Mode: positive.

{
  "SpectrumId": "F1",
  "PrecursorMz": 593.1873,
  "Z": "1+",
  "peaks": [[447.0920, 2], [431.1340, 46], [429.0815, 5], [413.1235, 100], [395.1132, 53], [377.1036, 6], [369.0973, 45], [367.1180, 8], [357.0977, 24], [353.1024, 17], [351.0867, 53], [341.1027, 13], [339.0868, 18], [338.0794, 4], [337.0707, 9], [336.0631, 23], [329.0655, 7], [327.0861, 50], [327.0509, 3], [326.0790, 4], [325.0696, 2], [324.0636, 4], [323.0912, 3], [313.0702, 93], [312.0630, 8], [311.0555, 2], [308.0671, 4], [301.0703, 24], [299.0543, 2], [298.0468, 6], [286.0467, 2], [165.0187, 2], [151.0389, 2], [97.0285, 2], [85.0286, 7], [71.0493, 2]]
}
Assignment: Composition C28H33O14+; not identified further. Confidence 1.00. RT 526 s.
Peak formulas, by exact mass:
431.1340: C22H23O9+
429.0815: C21H17O10+
413.1235: C22H21O8+
395.1132: C22H19O7+
369.0973: C20H17O7+
367.1180: C21H19O6+
357.0977: C19H17O7+
353.1024: C20H17O6+
351.0867: C20H15O6+
341.1027: C19H17O6+
339.0868: C19H15O6+
337.0707: C19H13O6+
336.0631: C19H12O6+•
329.0655: C17H13O7+
327.0861: C18H15O6+
313.0702: C17H13O6+
301.0703: C16H13O6+
85.0286: C4H5O2+

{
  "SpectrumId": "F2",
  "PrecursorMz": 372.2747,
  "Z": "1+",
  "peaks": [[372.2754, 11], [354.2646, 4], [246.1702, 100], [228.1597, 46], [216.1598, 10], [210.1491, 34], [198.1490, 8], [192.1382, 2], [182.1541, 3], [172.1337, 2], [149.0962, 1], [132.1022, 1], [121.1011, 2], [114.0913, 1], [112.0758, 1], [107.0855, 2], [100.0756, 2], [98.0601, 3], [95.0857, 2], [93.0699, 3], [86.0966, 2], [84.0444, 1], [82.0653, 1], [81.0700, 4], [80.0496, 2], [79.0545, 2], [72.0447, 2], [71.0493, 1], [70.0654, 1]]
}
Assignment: C20H38NO5+; most likely C20H37NO5 as [M+H]+. No structure assigned. Confidence 0.92. RT 524 s.
Peak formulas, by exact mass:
372.2754: C20H38NO5+ (precursor)
246.1702: C12H24NO4+
228.1597: C12H22NO3+
216.1598: C11H22NO3+
210.1491: C12H20NO2+
198.1490: C11H20NO2+

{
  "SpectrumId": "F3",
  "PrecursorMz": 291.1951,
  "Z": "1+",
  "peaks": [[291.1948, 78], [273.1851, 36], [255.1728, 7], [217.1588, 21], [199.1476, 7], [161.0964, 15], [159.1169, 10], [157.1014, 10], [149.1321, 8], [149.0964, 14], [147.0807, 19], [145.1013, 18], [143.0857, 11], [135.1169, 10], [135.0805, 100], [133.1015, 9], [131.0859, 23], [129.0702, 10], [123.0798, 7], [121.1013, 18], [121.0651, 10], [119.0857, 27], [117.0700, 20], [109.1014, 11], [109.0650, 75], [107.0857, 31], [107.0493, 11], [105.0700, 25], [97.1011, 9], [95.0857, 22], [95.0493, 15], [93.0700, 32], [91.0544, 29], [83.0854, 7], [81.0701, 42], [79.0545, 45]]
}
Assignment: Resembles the [M+H-H2O]+ spectrum of 12,15-dihydroxy-7-methyl-8-oxabicyclo[11.3.0]hexadeca-2,10-dien-9-one (CC1CCCC=CC2CC(O)CC2C(O)C=CC(=O)O1, m/z 263.1642); the precursor differs by +C2H4. Ion formula C18H27O3+. The formula is firmer than the structure. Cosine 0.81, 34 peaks. RT 521 s.
Peak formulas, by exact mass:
291.1948: C18H27O3+ (precursor)
273.1851: C18H25O2+ (loss of H2O)
217.1588: C15H21O+ (loss of C3H6O2)
199.1476: C15H19+ (loss of C3H8O3)
161.0964: C11H13O+
159.1169: C12H15+
157.1014: C12H13+
149.1321: C11H17+
149.0964: C10H13O+
147.0807: C10H11O+
145.1013: C11H13+
143.0857: C11H11+
135.1169: C10H15+
135.0805: C9H11O+
133.1015: C10H13+
131.0859: C10H11+
129.0702: C10H9+
123.0798: C8H11O+
121.1013: C9H13+
121.0651: C8H9O+
119.0857: C9H11+
117.0700: C9H9+
109.1014: C8H13+
109.0650: C7H9O+
107.0857: C8H11+
107.0493: C7H7O+
105.0700: C8H9+
97.1011: C7H13+
95.0857: C7H11+
95.0493: C6H7O+
93.0700: C7H9+
91.0544: C7H7+
83.0854: C6H11+
81.0701: C6H9+
79.0545: C6H7+

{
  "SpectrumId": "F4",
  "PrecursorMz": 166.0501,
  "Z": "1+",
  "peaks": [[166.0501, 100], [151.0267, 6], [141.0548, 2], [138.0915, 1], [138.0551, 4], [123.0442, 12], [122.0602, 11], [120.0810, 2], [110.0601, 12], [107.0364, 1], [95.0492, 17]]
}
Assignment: Tentative: Coixol (C8H7NO3, [M+H]+), COc1ccc2[nH]c(=O)oc2c1, or a close isomer. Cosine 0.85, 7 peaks. RT 525 s.
Peak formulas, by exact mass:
166.0501: C8H8NO3+ (precursor)
151.0267: C7H5NO3+•
138.0551: C7H8NO2+ (loss of CO)
123.0442: C7H7O2+ (loss of HNCO)
122.0602: C7H8NO+ (loss of CO2)
110.0601: C6H8NO+ (loss of C2O2)
95.0492: C6H7O+ (loss of C2HNO2)

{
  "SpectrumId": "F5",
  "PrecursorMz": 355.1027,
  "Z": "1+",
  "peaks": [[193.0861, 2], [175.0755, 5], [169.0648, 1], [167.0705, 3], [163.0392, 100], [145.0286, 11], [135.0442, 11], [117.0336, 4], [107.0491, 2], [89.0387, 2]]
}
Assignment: Level 2: Chlorogenic Acid | C16H18O9 | [M+H]+ | O=C(C=Cc1ccc(O)c(O)c1)OC1CC(O)(C(=O)O)CC(O)C1O The spectrum does not separate it from Cryptochlorogenic acid (O=C(C=Cc1ccc(O)c(O)c1)OC1C(O)CC(O)(C(=O)O)CC1O). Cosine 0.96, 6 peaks. RT 521 s.
Peak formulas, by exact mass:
163.0392: C9H7O3+
145.0286: C9H5O2+
135.0442: C8H7O2+
117.0336: C8H5O+
107.0491: C7H7O+
89.0387: C7H5+

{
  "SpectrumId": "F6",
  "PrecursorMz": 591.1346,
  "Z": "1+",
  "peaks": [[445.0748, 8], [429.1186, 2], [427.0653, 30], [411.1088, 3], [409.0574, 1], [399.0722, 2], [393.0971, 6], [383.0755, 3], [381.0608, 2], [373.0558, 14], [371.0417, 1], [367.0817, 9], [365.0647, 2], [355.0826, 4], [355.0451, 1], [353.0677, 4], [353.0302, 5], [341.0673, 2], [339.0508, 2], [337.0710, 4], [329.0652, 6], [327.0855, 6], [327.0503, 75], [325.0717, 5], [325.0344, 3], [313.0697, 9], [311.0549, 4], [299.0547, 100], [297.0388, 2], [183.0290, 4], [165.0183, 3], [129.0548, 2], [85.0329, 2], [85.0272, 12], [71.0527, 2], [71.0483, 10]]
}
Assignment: C27H27O15+; most likely C27H26O15 as [M+H]+. No structure assigned. Confidence 0.94. RT 532 s.
Peak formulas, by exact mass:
427.0653: C21H15O10+
393.0971: C22H17O7+
373.0558: C18H13O9+
367.0817: C20H15O7+
337.0710: C19H13O6+
329.0652: C17H13O7+
327.0855: C18H15O6+
327.0503: C17H11O7+
325.0717: C18H13O6+
313.0697: C17H13O6+
311.0549: C17H11O6+
299.0547: C16H11O6+
71.0483: C4H7O+

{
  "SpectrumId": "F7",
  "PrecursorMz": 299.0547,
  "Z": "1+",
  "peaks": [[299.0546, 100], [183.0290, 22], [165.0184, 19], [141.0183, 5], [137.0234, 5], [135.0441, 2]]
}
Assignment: Tentative composition C16H11O6+. Confidence 0.67. RT 525 s.
Peak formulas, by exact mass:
299.0546: C16H11O6+ (precursor)
183.0290: C8H7O5+
165.0184: C8H5O4+
141.0183: C6H5O4+
137.0234: C7H5O3+
135.0441: C8H7O2+

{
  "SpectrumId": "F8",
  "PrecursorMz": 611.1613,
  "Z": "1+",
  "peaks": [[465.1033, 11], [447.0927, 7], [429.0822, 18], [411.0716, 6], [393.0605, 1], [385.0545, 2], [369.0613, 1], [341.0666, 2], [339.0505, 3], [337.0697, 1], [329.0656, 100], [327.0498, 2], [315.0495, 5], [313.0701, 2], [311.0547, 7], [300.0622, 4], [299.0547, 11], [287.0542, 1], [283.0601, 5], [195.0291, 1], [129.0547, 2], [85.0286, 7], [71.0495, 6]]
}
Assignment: Composition C27H31O16+; not identified further. Confidence 1.00. RT 521 s.
Peak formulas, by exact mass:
465.1033: C21H21O12+
447.0927: C21H19O11+
429.0822: C21H17O10+
329.0656: C17H13O7+
315.0495: C16H11O7+
311.0547: C17H11O6+
299.0547: C16H11O6+
283.0601: C16H11O5+
85.0286: C4H5O2+
71.0495: C4H7O+

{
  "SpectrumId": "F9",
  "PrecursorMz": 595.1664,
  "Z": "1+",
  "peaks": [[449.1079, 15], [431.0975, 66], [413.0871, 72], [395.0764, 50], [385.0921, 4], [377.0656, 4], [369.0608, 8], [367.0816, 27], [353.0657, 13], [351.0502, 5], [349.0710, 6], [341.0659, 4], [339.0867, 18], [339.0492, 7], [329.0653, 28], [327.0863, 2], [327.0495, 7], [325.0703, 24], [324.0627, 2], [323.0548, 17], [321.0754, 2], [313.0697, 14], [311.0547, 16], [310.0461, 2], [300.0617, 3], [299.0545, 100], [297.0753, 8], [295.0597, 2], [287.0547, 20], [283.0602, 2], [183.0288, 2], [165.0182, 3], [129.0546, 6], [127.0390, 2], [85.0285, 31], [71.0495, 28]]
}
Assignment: Composition C27H31O15+; not identified further. Confidence 1.00. RT 522 s.
Peak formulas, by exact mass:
449.1079: C21H21O11+
431.0975: C21H19O10+
413.0871: C21H17O9+
385.0921: C20H17O8+
369.0608: C19H13O8+
367.0816: C20H15O7+
353.0657: C19H13O7+
341.0659: C18H13O7+
339.0867: C19H15O6+
339.0492: C18H11O7+
329.0653: C17H13O7+
327.0495: C17H11O7+
325.0703: C18H13O6+
323.0548: C18H11O6+
313.0697: C17H13O6+
311.0547: C17H11O6+
299.0545: C16H11O6+
297.0753: C17H13O5+
287.0547: C15H11O6+
129.0546: C6H9O3+
85.0285: C4H5O2+
71.0495: C4H7O+

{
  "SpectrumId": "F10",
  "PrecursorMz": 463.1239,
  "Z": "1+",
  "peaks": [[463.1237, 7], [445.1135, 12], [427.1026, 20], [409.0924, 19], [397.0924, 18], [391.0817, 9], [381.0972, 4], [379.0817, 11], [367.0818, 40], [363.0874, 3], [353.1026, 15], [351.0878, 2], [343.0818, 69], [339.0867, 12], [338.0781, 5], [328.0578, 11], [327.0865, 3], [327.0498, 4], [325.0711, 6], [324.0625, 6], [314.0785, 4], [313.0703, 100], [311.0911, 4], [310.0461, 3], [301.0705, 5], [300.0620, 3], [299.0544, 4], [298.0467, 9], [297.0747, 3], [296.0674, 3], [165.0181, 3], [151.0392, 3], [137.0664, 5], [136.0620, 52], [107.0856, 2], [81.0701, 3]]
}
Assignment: C22H22O11, seen as [M+H]+. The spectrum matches Isoscoparin, COc1cc(-c2cc(=O)c3c(O)c(C4OC(CO)C(O)C(O)C4O)c(O)cc3o2)ccc1O (MSI level 2). Regioisomers cannot be ruled out by MS2. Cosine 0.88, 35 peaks. RT 519 s.
Peak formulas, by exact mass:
463.1237: C22H23O11+ (precursor)
445.1135: C22H21O10+ (loss of H2O)
427.1026: C22H19O9+ (loss of 2 H2O)
409.0924: C22H17O8+ (loss of 3 H2O)
397.0924: C21H17O8+ (loss of CH6O3)
391.0817: C22H15O7+ (loss of H8O4)
381.0972: C21H17O7+ (loss of CH6O4)
379.0817: C21H15O7+ (loss of CH8O4)
367.0818: C20H15O7+ (loss of C2H8O4)
363.0874: C21H15O6+
353.1026: C20H17O6+
351.0878: C20H15O6+
343.0818: C18H15O7+
339.0867: C19H15O6+
328.0578: C17H12O7+•
327.0865: C18H15O6+
325.0711: C18H13O6+
313.0703: C17H13O6+
311.0911: C18H15O5+
301.0705: C16H13O6+ (*c1c(O)cc2oc(-c3ccc(O)c(OC)c3)cc(=O)c2c1O)
297.0747: C17H13O5+
165.0181: C8H5O4+
151.0392: C8H7O3+

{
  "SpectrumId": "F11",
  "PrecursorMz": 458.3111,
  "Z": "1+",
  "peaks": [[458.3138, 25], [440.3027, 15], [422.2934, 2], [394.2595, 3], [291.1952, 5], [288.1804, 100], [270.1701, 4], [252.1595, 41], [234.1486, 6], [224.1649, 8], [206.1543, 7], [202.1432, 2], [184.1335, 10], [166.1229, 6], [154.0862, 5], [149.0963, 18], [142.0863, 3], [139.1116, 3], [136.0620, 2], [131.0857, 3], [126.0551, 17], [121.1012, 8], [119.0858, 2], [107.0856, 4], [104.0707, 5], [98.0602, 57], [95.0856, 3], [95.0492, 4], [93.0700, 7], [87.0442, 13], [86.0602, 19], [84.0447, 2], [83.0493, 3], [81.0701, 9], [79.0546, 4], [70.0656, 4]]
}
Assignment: Composition C24H44NO7+; not identified further. Confidence 0.95. RT 533 s.
Peak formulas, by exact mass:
458.3138: C24H44NO7+ (precursor)
440.3027: C24H42NO6+ (loss of H2O)
288.1804: C14H26NO5+
270.1701: C14H24NO4+
252.1595: C14H22NO3+
234.1486: C14H20NO2+
224.1649: C13H22NO2+
206.1543: C13H20NO+
184.1335: C10H18NO2+
166.1229: C10H16NO+
154.0862: C8H12NO2+
149.0963: C10H13O+
126.0551: C6H8NO2+
121.1012: C9H13+
104.0707: C4H10NO2+
98.0602: C5H8NO+
95.0492: C6H7O+
93.0700: C7H9+
87.0442: C4H7O2+
86.0602: C4H8NO+
81.0701: C6H9+
79.0546: C6H7+
70.0656: C4H8N+

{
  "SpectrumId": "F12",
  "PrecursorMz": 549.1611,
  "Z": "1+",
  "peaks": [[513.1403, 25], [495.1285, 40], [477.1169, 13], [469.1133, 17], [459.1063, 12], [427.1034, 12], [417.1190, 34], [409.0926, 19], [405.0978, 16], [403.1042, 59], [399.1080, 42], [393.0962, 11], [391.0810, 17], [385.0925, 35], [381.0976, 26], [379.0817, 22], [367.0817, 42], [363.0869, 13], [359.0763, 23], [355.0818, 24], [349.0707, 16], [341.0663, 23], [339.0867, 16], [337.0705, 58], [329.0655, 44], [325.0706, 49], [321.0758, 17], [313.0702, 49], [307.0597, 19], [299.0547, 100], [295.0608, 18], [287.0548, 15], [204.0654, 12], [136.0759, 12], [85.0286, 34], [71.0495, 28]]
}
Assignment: C26H29O13+; most likely C26H28O13 as [M+H]+. No structure assigned. Class: Flavonoids. Confidence 0.99. RT 522 s.
Peak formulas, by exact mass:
513.1403: C26H25O11+ (loss of 2 H2O)
495.1285: C26H23O10+ (loss of 3 H2O)
477.1169: C26H21O9+ (loss of H8O4)
469.1133: C24H21O10+ (loss of C2H8O3)
459.1063: C26H19O8+ (loss of H10O5)
427.1034: C22H19O9+
417.1190: C21H21O9+
405.0978: C23H17O7+
403.1042: C20H19O9+
399.1080: C21H19O8+
385.0925: C20H17O8+
381.0976: C21H17O7+
367.0817: C20H15O7+
359.0763: C18H15O8+
355.0818: C19H15O7+
341.0663: C18H13O7+
339.0867: C19H15O6+
337.0705: C19H13O6+
329.0655: C17H13O7+
325.0706: C18H13O6+
321.0758: C19H13O5+
313.0702: C17H13O6+
307.0597: C18H11O5+
299.0547: C16H11O6+
295.0608: C17H11O5+
287.0548: C15H11O6+
85.0286: C4H5O2+
71.0495: C4H7O+

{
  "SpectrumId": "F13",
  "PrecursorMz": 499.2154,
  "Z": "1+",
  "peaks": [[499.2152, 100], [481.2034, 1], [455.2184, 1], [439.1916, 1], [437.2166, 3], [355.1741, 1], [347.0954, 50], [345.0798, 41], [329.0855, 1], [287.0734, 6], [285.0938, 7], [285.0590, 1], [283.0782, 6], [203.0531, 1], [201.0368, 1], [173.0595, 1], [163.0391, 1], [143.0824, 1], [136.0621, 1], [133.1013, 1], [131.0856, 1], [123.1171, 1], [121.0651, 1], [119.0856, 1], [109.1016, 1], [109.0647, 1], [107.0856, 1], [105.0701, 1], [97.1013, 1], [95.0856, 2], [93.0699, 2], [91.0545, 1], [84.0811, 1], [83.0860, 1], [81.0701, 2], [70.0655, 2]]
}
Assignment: C22H36NaO11+; most likely C22H36O11 as [M+Na]+. No structure assigned. Confidence 0.97. RT 532 s.
Structure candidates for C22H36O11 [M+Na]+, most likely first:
C=CC(C)(CCC=C(C)CO)OC1OC(COC(=O)CC(C)(O)CC(=O)O)C(O)C(O)C1O (in silico): 14%
not listed: 86%
Peak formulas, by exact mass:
499.2152: C22H36NaO11+ (precursor)
437.2166: C21H34NaO8+ (loss of CH2O3)
347.0954: C12H20NaO10+
345.0798: C12H18NaO10+
287.0734: C10H16NaO8+
285.0938: C11H18NaO7+
283.0782: C11H16NaO7+

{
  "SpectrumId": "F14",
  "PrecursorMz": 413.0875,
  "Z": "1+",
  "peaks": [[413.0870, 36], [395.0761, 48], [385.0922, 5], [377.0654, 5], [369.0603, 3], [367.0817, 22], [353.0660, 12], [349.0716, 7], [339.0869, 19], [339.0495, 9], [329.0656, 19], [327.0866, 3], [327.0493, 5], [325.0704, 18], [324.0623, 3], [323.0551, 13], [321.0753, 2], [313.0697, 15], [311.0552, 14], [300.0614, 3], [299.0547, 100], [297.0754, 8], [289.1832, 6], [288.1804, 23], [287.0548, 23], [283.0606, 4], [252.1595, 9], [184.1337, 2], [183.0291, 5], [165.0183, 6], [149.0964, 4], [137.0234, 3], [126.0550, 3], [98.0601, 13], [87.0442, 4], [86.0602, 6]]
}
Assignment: Composition C21H17O9+; not identified further. Confidence 0.99. RT 525 s.
Peak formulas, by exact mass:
413.0870: C21H17O9+ (precursor)
395.0761: C21H15O8+ (loss of H2O)
385.0922: C20H17O8+ (loss of CO)
377.0654: C21H13O7+ (loss of 2 H2O)
367.0817: C20H15O7+ (loss of CH2O2)
353.0660: C19H13O7+ (loss of C2H4O2)
349.0716: C20H13O6+ (loss of CH2O2 + H2O)
339.0869: C19H15O6+ (loss of C2H2O3)
339.0495: C18H11O7+ (loss of C3H6O2)
329.0656: C17H13O7+ (loss of C4H4O2)
327.0493: C17H11O7+ (loss of C4H6O2)
325.0704: C18H13O6+ (loss of C3H4O3)
323.0551: C18H11O6+ (loss of C3H6O3)
313.0697: C17H13O6+
311.0552: C17H11O6+
299.0547: C16H11O6+
297.0754: C17H13O5+
287.0548: C15H11O6+
183.0291: C8H7O5+
165.0183: C8H5O4+

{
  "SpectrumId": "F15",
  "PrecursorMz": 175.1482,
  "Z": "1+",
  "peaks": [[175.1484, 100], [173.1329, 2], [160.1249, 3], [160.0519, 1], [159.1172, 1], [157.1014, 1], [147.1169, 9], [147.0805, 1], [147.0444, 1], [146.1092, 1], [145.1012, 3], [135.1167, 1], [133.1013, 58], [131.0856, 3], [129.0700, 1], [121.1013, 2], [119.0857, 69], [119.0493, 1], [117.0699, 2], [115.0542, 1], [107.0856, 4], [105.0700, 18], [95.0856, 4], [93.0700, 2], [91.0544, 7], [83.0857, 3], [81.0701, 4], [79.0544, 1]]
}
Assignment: Composition C13H19+; not identified further. Confidence 1.00. RT 529 s.
Structure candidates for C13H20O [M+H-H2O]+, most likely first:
2,5,5-trimethyl-1,3,6,7-tetrahydronaphthalen-2-ol, CC1(O)CC=C2C(=CCCC2(C)C)C1: 12%
CC1=CC2=CC(O)CC(C)(C)C2CC1 (in silico): 3%
not listed: 85%
Peak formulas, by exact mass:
175.1484: C13H19+ (precursor)
147.1169: C11H15+ (loss of C2H4)
145.1012: C11H13+ (loss of C2H6)
133.1013: C10H13+ (loss of C3H6)
131.0856: C10H11+ (loss of C3H8)
119.0857: C9H11+ (loss of C4H8)
107.0856: C8H11+ (loss of C5H8)
105.0700: C8H9+ (loss of C5H10)
95.0856: C7H11+ (loss of C6H8)
91.0544: C7H7+ (loss of C6H12)
83.0857: C6H11+ (loss of C7H8)
81.0701: C6H9+ (loss of C7H10)

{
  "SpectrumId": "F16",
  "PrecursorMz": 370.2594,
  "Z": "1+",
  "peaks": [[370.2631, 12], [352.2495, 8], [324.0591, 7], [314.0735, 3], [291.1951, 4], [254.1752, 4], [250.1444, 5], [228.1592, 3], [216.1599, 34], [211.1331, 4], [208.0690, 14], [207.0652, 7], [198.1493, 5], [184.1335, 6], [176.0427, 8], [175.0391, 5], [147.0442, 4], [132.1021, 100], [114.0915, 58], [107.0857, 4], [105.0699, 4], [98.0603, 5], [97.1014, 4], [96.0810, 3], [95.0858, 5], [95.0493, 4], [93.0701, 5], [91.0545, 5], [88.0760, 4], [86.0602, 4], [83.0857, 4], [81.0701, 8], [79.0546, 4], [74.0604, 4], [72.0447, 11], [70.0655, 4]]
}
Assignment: Composition C20H36NO5+; not identified further. Confidence 0.98. RT 528 s.
Peak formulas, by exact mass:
370.2631: C20H36NO5+ (precursor)
352.2495: C20H34NO4+ (loss of H2O)
254.1752: C14H24NO3+
216.1599: C11H22NO3+
198.1493: C11H20NO2+
184.1335: C10H18NO2+
175.0391: C10H7O3+
132.1021: C6H14NO2+
114.0915: C6H12NO+
98.0603: C5H8NO+
97.1014: C7H13+
95.0858: C7H11+
93.0701: C7H9+
91.0545: C7H7+
88.0760: C4H10NO+
86.0602: C4H8NO+
81.0701: C6H9+
79.0546: C6H7+
74.0604: C3H8NO+
72.0447: C3H6NO+
70.0655: C4H8N+

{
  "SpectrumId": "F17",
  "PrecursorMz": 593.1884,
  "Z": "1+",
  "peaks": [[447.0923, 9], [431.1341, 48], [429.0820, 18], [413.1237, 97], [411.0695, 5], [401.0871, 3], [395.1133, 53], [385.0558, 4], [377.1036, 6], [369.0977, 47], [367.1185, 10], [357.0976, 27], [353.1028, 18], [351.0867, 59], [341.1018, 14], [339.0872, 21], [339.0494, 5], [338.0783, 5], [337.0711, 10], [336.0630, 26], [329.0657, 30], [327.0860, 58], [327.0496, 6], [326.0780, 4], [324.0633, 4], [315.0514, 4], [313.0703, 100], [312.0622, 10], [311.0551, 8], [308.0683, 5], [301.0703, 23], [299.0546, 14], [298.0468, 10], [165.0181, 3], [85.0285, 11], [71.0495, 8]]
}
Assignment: C28H33O14+; most likely C28H32O14 as [M+H]+. No structure assigned. Confidence 1.00. RT 527 s.
Peak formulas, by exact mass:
447.0923: C21H19O11+
431.1341: C22H23O9+
429.0820: C21H17O10+
413.1237: C22H21O8+
395.1133: C22H19O7+
385.0558: C19H13O9+
369.0977: C20H17O7+
367.1185: C21H19O6+
357.0976: C19H17O7+
353.1028: C20H17O6+
351.0867: C20H15O6+
341.1018: C19H17O6+
339.0872: C19H15O6+
339.0494: C18H11O7+
337.0711: C19H13O6+
336.0630: C19H12O6+•
329.0657: C17H13O7+
327.0860: C18H15O6+
327.0496: C17H11O7+
313.0703: C17H13O6+
312.0622: C17H12O6+•
311.0551: C17H11O6+
301.0703: C16H13O6+
299.0546: C16H11O6+
85.0285: C4H5O2+
71.0495: C4H7O+

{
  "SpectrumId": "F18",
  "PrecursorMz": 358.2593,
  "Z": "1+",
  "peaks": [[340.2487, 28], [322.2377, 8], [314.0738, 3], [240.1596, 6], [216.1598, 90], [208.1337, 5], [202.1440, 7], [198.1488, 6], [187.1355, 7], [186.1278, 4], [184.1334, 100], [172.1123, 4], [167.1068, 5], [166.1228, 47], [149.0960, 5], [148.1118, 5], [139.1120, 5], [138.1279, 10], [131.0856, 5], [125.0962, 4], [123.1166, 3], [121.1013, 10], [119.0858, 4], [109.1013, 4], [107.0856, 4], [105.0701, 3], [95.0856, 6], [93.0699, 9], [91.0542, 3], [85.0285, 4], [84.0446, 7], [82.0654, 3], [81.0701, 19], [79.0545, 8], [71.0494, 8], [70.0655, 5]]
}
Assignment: C19H36NO5+; most likely C19H35NO5 as [M+H]+. No structure assigned. Confidence 0.84. RT 526 s.
Peak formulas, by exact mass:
340.2487: C19H34NO4+ (loss of H2O)
322.2377: C19H32NO3+ (loss of 2 H2O)
240.1596: C13H22NO3+
216.1598: C11H22NO3+
202.1440: C10H20NO3+
198.1488: C11H20NO2+
184.1334: C10H18NO2+
167.1068: C10H15O2+
166.1228: C10H16NO+
149.0960: C10H13O+
148.1118: C10H14N+
139.1120: C9H15O+
138.1279: C9H16N+
131.0856: C10H11+
125.0962: C8H13O+
121.1013: C9H13+
107.0856: C8H11+
95.0856: C7H11+
93.0699: C7H9+
85.0285: C4H5O2+
84.0446: C4H6NO+
81.0701: C6H9+
79.0545: C6H7+
71.0494: C4H7O+
70.0655: C4H8N+

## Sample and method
Study organism: Solanum lycopersicum
Mass spectrometer: Q Exactive
Sample metadata: method: Scherzo column, positive ESI, Q Exactive; extract: methanol-water (1:1)
Title: Tomato Endophyte Positive Mode
Repository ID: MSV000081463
